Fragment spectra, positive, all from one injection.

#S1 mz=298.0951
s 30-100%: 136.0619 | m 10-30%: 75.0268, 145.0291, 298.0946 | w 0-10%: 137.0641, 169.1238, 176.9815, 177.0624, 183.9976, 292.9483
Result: C11H15N5O3S, seen as [M+H]+; assigned to 5'-methylthioadenosine, CSCC1OC(n2cnc3c(N)ncnc32)C(O)C1O. Likely class: 5'-deoxyribonucleosides. Retention time: 81 s.
Fragment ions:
- 75.0268 C3H7S+
- 136.0619 C5H6N5+ protonated adenine
- 298.0946 C11H16N5O3S+ precursor
Structure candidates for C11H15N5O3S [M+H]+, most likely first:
- 0.90 5'-methylthioadenosine, CSCC1OC(n2cnc3c(N)ncnc32)C(O)C1O
- 0.10 none of these

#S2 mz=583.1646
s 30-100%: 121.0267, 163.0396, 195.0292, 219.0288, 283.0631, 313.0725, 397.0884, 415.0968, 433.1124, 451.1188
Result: Ion C26H31O15+, likely [M+H]+ of C26H30O15; structure open. Retention time: 105 s.
Fragment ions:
- 121.0267 C7H5O2+
- 163.0396 C9H7O3+
- 195.0292 C9H7O5+
- 219.0288 C11H7O5+
- 283.0631 C9H15O10+
- 433.1124 C21H21O10+ (C5H10O5 lost)
- 451.1188 C21H23O11+ (C5H8O4 lost)

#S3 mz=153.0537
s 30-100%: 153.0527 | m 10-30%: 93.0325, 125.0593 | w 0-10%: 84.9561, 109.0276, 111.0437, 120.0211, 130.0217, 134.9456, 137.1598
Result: Ion C8H9O3+, likely [M+H]+ of C8H8O3; structure open. Retention time: 116 s.
Fragment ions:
- 93.0325 C6H5O+ (C2H4O2 lost)
- 109.0276 C6H5O2+ (C2H4O lost)
- 111.0437 C6H7O2+ (C2H2O lost)
- 125.0593 C7H9O2+ (CO lost)
- 153.0527 C8H9O3+ precursor
Structure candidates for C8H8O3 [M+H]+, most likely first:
- 0.48 Vanillin, COc1cc(C=O)ccc1O
- 0.06 3-methoxy-6-oxocyclohexa-2,4-diene-1-carbaldehyde, COC1=CC(C=O)C(=O)C=C1
- 0.03 4-ethenyl-5-methoxycyclopent-4-ene-1,3-dione, C=CC1=C(OC)C(=O)CC1=O
- 0.43 none of these

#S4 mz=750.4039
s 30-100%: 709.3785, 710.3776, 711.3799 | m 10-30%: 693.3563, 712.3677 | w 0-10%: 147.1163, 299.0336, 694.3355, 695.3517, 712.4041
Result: The ion is best explained as C42H50F2N9O2+. Retention time: 836 s.
Fragment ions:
- 694.3355 C38H42F2N9O2+ (C4H8 lost)
- 709.3785 C40H47F2N8O2+ (C2H3N lost)
- 710.3776 C39H46F2N9O2+ (C3H4 lost)
- 712.4041 C42H50N9O2+ (F2 lost)

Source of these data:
Sample origin: Citrus medica
MS platform: maXis 4G
Study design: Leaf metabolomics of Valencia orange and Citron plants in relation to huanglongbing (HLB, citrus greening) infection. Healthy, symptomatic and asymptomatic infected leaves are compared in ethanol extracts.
Extract: ethanol
Material: leaf
Strain: Citron
Title: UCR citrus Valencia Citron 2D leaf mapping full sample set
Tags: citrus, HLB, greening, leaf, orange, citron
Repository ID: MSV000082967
